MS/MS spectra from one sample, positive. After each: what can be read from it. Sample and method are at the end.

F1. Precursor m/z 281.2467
141.1267 100 C9H17O+
81.0694 48 C6H9+
123.1171 34 C9H15+
83.0855 27 C6H11+
107.0851 26 C8H11+
97.1008 25 C7H13+
95.0858 24 C7H11+
109.1017 23 C8H13+
281.2451 14 precursor
79.0541 12 C6H7+
253.2536 12 C17H33O+ (loss of CO)
133.1015 10 C10H13+
111.1157 10 C8H15+
245.2266 10 C18H29+ (loss of 2 H2O)
142.1298 10
169.1577 9 C11H21O+
263.2338 9
161.1343 8
137.1327 8 C10H17+
85.0631 8
235.2397 7
163.1499 7
119.0854 7 C9H11+
91.0530 5 C7H7+
151.1479 5 C11H19+
254.2550 5
121.0999 5 C9H13+
135.1171 5 C10H15+
Interpretation: Ion formula C18H33O2+; adduct and structure open. Confidence 1.00. Retention time: 337 s.

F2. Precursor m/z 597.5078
299.2571 100 C18H35O3+
141.1266 16 C9H17O+
300.2604 14
281.2459 7 C18H33O2+
253.2523 6 C17H33O+
81.0692 5 C6H9+
123.1159 5 C9H15+
263.2362 5 C18H31O+
97.1005 4 C7H13+
95.0852 4 C7H11+
245.2263 3
Interpretation: Ion formula C36H69O6+; adduct and structure open. Confidence 1.00. Retention time: 337 s.

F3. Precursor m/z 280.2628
280.2627 100 precursor
263.2361 89 C18H31O+ (loss of NH3)
245.2247 50 C18H29+ (loss of H2O + NH3)
264.2386 12
95.0848 11 C7H11+
165.1621 10
246.2293 10
109.1002 8 C8H13+
81.0695 8 C6H9+
179.1780 7 C13H23+
133.1016 7 C10H13+
198.1839 6 C12H24NO+ (loss of C6H10)
83.0852 6 C6H11+
163.1486 6 C12H19+
184.1706 6
161.1321 6
189.1638 5
175.1470 5
219.2107 5 C16H27+ (loss of C2H7NO)
221.2281 5
170.1517 5
147.1176 5
114.0906 4 C6H12NO+
135.1158 4 C10H15+
196.1683 4 C12H22NO+ (loss of C6H12)
137.1315 4 C10H17+
128.1067 4 C7H14NO+
123.1163 4 C9H15+
Interpretation: Ion formula C18H34NO+; adduct and structure open. Confidence 1.00. Retention time: 349 s.

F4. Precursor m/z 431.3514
151.0749 100 C9H11O2+
431.3529 23 precursor
123.0790 11 C8H11O+
221.1173 8 C13H17O3+
344.3312 8
152.0764 7
429.3856 7
83.0871 7
429.3094 6
429.3600 6
413.3391 5 C28H45O2+ (loss of H2O)
188.0876 5
429.2112 5
135.0792 5 C9H11O+
97.1009 5 C7H13+
402.3297 5
416.3624 5
161.1353 5
139.1108 4 C9H15O+
153.0792 4
203.1131 4
95.0880 4
414.3506 4
149.1292 4
231.1350 4
294.2863 4
149.0971 4
293.2830 4
Interpretation: Ion formula C28H47O3+; adduct and structure open. Confidence 0.96. Retention time: 350 s.

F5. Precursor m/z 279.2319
279.2326 100 precursor
95.0852 31 C7H11+
109.1013 30 C8H13+
123.1171 24 C9H15+
81.0698 23 C6H9+
137.1318 10 C10H17+
223.1687 9 C14H23O2+ (loss of C4H8)
261.2216 7 C18H29O+ (loss of H2O)
209.1519 7 C13H21O2+ (loss of C5H10)
195.1383 5 C12H19O2+ (loss of C6H12)
243.2099 5 C18H27+ (loss of 2 H2O)
93.0705 4 C7H9+
263.2361 4
237.1831 4 C15H25O2+ (loss of C3H6)
165.1262 4 C11H17O+
205.1585 4 C14H21O+ (loss of C4H10O)
97.1011 3 C7H13+
179.1428 3 C12H19O+
82.0743 3
173.1317 3
187.1506 3
177.1263 3 C12H17O+
159.1146 3
147.1156 3 C11H15+
149.1323 3 C11H17+
133.0997 3
151.1113 3 C10H15O+
79.0538 2 C6H7+
Interpretation: Ion formula C18H31O2+; adduct and structure open. Likely class: Fatty Acyls. Confidence 1.00. Retention time: 358 s.

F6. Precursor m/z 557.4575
279.2311 100 C18H31O2+
109.1007 46 C8H13+
81.0706 45 C6H9+
123.1171 42 C9H15+
95.0863 41 C7H11+
557.4531 30 precursor
280.2390 16
135.1151 14
209.1541 14 C13H21O2+
554.2720 13
121.1015 13 C9H13+
243.2115 11 C18H27+
261.2233 10
161.1313 9 C12H17+
137.1352 9
147.1159 9 C11H15+
97.1030 9
133.1008 9 C10H13+
223.1705 8
79.0538 8 C6H7+
107.0856 8 C8H11+
195.1391 8
181.1233 7
205.1587 6 C14H21O+
539.4514 6
173.1334 6
291.2369 6
119.0845 6 C9H11+
Interpretation: Ion formula C36H61O4+; adduct and structure open. Likely class: Fatty Acyls. Confidence 1.00. Retention time: 360 s.

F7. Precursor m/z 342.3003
132.1011 100 C6H14NO2+
86.0955 67 C5H12N+
76.0409 26
118.0855 26 C5H12NO2+
133.1032 18
116.0707 15 C5H10NO2+
95.0857 15 C7H11+
340.2794 10
340.3050 7
109.1034 7
123.1171 7 C9H15+
117.0773 7
212.2126 7
326.3087 7
211.2068 6
277.2174 6
296.2903 5
340.3619 5
151.1409 5
81.0712 4
110.1043 4
130.0641 4
82.0750 4
179.0220 4
87.1033 4
265.2371 4
115.0736 4
209.0781 4
Interpretation: Ion C20H40NO3+, likely [M+H]+ of C20H39NO3; structure open. Confidence 0.93. Retention time: 363 s.
Chance of each structure for C20H39NO3 [M+H]+: Leu-C14:0, CCCCCCCCCCCCCC(=O)NC(CC(C)C)C(=O)O: 30%; none of these: 70%

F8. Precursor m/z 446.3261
182.0815 100 C9H12NO3+
136.0753 47 C8H10NO+
165.0551 24 C9H9O3+
165.0908 14 C10H13O2+
183.0847 9
123.0444 8 C7H7O2+
119.0496 7 C8H7O+
357.2827 5
444.3600 5
430.3703 4
83.0857 3
Interpretation: Ion formula C27H44NO4+; adduct and structure open. Likely class: Carboxylic acids and derivatives. Confidence 1.00. Retention time: 364 s.

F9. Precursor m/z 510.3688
142.0255 100 C2H9NO4P+
369.3500 87 C27H45+
370.3538 23
161.1319 9 C12H17+
147.1160 9 C11H15+
175.1486 5 C13H19+
510.3701 4 precursor
95.0855 4 C7H11+
135.1161 4 C10H15+
237.2215 3
109.1004 3 C8H13+
243.2082 3
81.0695 3 C6H9+
149.1325 3 C11H17+
Interpretation: C29H52NO4P, [M+H]+: CC(C)CCCC(C)C1CCC2C3CC=C4CC(OP(=O)(O)OCCN)CCC4(C)C3CCC12C or an isomer (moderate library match). Retention time: 372 s.

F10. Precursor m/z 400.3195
121.0637 100 C8H9O+
400.3218 59 precursor
138.0908 34 C8H12NO+
166.0853 14 C9H12NO2+
120.0827 11
81.0680 10
122.0664 9
132.1003 8
93.0701 5 C7H9+
103.0543 4
95.0847 3
123.1205 3
263.2368 3
149.0608 3
91.0535 3
383.3358 3
131.0491 3
Interpretation: Ion C26H42NO2+, likely [M+H]+ of C26H41NO2; structure open. Confidence 0.71. Retention time: 373 s.

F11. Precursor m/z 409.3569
409.3583 100 precursor
185.1063 51 C12H13N2+
186.1077 5
407.3978 2
91.0536 2 C7H7+
144.0797 2
118.0655 2
Interpretation: Ion formula C28H45N2+; adduct and structure open. Confidence 0.98. Retention time: 382 s.
Chance of each structure: CCCCCCCCCCCCCCCC[n+]1cc(-c2ccccc2)n2c1CCC2 as [M]+ (in silico): 8%; 4-hexadecyl-2,3-dihydro-1H-cyclopenta[b]quinolin-9-imine, CCCCCCCCCCCCCCCCn1c2c(c(=N)c3ccccc31)CCC2 as [M+H]+: 8%; none of these: 84%

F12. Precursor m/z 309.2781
245.2261 100 C18H29+ (loss of C2H8O2)
263.2365 87 C18H31O+ (loss of C2H6O)
83.0849 30 C6H11+
95.0849 26 C7H11+
109.1009 26 C8H13+
97.1006 24 C7H13+
81.0697 23 C6H9+
309.2793 22 precursor
246.2285 20
264.2401 18
161.1323 15 C12H17+
133.1011 15 C10H13+
175.1475 15
147.1162 14 C11H15+
179.1796 14 C13H23+
163.1476 14 C12H19+
123.1158 14 C9H15+
111.1163 13 C8H15+
121.1011 12 C9H13+
149.1318 12 C11H17+
135.1170 12 C10H15+
189.1635 11
137.1314 10 C10H17+
119.0853 10 C9H11+
221.2257 10 C16H29+ (loss of C4H8O2)
165.1631 9 C12H21+
93.0697 9 C7H9+
107.0854 9 C8H11+
Interpretation: FA 18:2 ethyl ester, C20H36O2, [M+H]+ (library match). Double-bond position and branching are not determined. Retention time: 386 s.

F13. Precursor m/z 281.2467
83.0850 100 C6H11+
97.1011 72 C7H13+
111.1159 58 C8H15+
95.0844 51 C7H11+
81.0702 50 C6H9+
263.2377 48 C18H31O+ (loss of H2O)
245.2246 44 C18H29+ (loss of 2 H2O)
123.1157 37 C9H15+
109.0994 37
265.2520 29
149.1306 29
247.2396 25
135.1164 24 C10H15+
133.1027 24
93.0693 20 C7H9+
175.1433 19
121.1019 19 C9H13+
161.1319 19
147.1168 18 C11H15+
193.1607 17
165.1290 16
179.1419 16 C12H19O+
79.0553 16
125.0969 16
105.0694 15 C8H9+
246.2301 15
151.1104 15 C10H15O+
107.0854 14 C8H11+
Interpretation: Ion formula C18H33O2+; adduct and structure open. Confidence 1.00. Retention time: 386 s.

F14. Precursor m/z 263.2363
263.2349 100 precursor
245.2262 37 C18H29+ (loss of H2O)
95.0853 25 C7H11+
109.1014 22 C8H13+
81.0690 20 C6H9+
93.0698 19 C7H9+
105.0683 18
165.1611 17
133.1012 17 C10H13+
107.0842 16 C8H11+
91.0534 16 C7H7+
123.1169 13 C9H15+
161.1328 13 C12H17+
121.1024 10
119.0846 9 C9H11+
79.0554 9
175.1454 9
163.1475 9 C12H19+
109.0641 8 C7H9O+
111.0794 8 C7H11O+
135.1154 7
134.1051 7
97.1002 7 C7H13+
131.0855 6 C10H11+
125.0931 6
141.1254 5
120.0863 5
165.1254 5
Interpretation: Ion formula C18H31O+; adduct and structure open. Confidence 1.00. Possibly an in-source product of F12. Retention time: 386 s.

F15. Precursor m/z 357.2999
265.2536 100 C18H33O+ (loss of C3H8O3)
247.2419 79 C18H31+
339.2909 41 C21H39O3+ (loss of H2O)
121.1022 22
248.2452 20
135.1143 15
266.2549 14
283.2617 12 C18H35O2+ (loss of C3H6O2)
357.3001 12 precursor
95.0864 11 C7H11+
109.1004 9 C8H13+
340.2924 8
149.1315 8 C11H17+
83.0860 8 C6H11+
338.3058 7
90.0550 7
97.1015 7 C7H13+
267.2650 7
181.1593 5
111.0782 5
81.0708 5 C6H9+
165.1631 5 C12H21+
79.0540 5 C6H7+
93.0674 5
111.1199 4
163.1502 4
177.1646 4 C13H21+
171.1385 4 C10H19O2+
Interpretation: [M+H]+ of C21H40O4. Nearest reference: MG 18:1; the fit is partial. Retention time: 395 s.

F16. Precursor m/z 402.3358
402.3355 100
121.0640 26 C8H9O+
138.0908 18 C8H12NO+
383.3268 2
122.0692 2
166.0866 2 C9H12NO2+
120.0797 2 C8H10N+
139.0934 2
103.0532 1 C8H7+
93.0687 1
382.3680 1
Interpretation: Ion C26H44NO2+, likely [M+H]+ of C26H43NO2; structure open. Confidence 0.91. Retention time: 401 s.

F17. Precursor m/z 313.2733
299.2562 100 C18H35O3+ (loss of CH2)
253.2525 36 C17H33O+ (loss of C2H4O2)
141.1271 28 C9H17O+
281.2481 25 C18H33O2+ (loss of CH4O)
300.2619 22
263.2368 21 C18H31O+ (loss of CH6O2)
245.2259 18 C18H29+ (loss of CH8O3)
123.1151 11
97.1020 11 C7H13+
109.1011 10 C8H13+
83.0851 10 C6H11+
235.2418 9 C17H31+ (loss of C2H6O3)
165.1279 8 C11H17O+
193.1577 7
254.2542 7
179.1438 6
282.2544 6
313.2776 6
207.1767 6
111.1159 6 C8H15+
161.1325 6 C12H17+
246.2303 5
181.1568 5
81.0690 5 C6H9+
179.1806 5
142.1290 5
167.1437 4 C11H19O+
107.0852 4 C8H11+
Interpretation: Ion C19H37O3+, likely [M+H]+ of C19H36O3; structure open. Likely class: Fatty Acyls. Confidence 0.93. Retention time: 402 s.

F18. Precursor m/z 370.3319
132.1013 100 C6H14NO2+
86.0965 70 C5H12N+
370.3289 14 precursor
239.2399 6
324.3257 5 C21H42NO+ (loss of CH2O2)
133.1054 4
352.3207 4 C22H42NO2+ (loss of H2O)
Interpretation: [M+H]+ of Leu-C16:0 (C22H43NO3); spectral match. CCCCCCCCCCCCCCCC(=O)NC(CC(C)C)C(=O)O Branching and double-bond position are not determined by this spectrum. Retention time: 408 s.

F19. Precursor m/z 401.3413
137.0591 100 C8H9O2+
177.0906 30 C11H13O2+
121.0641 10 C8H9O+
120.0827 10
163.0742 8 C10H11O2+
191.1059 7 C12H15O2+
138.0640 7
166.0874 6
81.0702 5 C6H9+
138.0907 5
109.0646 4 C7H9O+
151.0751 4 C9H11O2+
95.0865 4
333.3263 4
Interpretation: Ion formula C27H45O2+; adduct and structure open. Confidence 0.99. Retention time: 408 s.
Chance of each structure for C27H44O2 [M+H]+: CC(=CCCC1(C)CCc2cc(O)cc(C)c2O1)CCCC(C)CCCC(C)C: 30%; none of these: 70%

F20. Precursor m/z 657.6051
311.2952 100 C20H39O2+
312.2984 20
265.2531 17 C18H33O+
247.2428 14 C18H31+
135.1167 8 C10H15+
121.1010 6 C9H13+
97.1013 6 C7H13+
83.0857 6 C6H11+
149.1324 6 C11H17+
95.0856 4 C7H11+
111.1169 4 C8H15+
163.1483 3
109.1011 3
248.2464 3
Interpretation: Ion formula C40H81O6+; adduct and structure open. Likely class: Fatty Acyls. Confidence 0.99. Retention time: 410 s.

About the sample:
Species: Homo sapiens
Acquired on: maXis
This injection: extract: methanol-water (1:1); material: feces; clinical group: healthy; method: reverse phase C18, ESI positive, maXis II
Project: twin study
Tags: fecal, NAFLD, twins
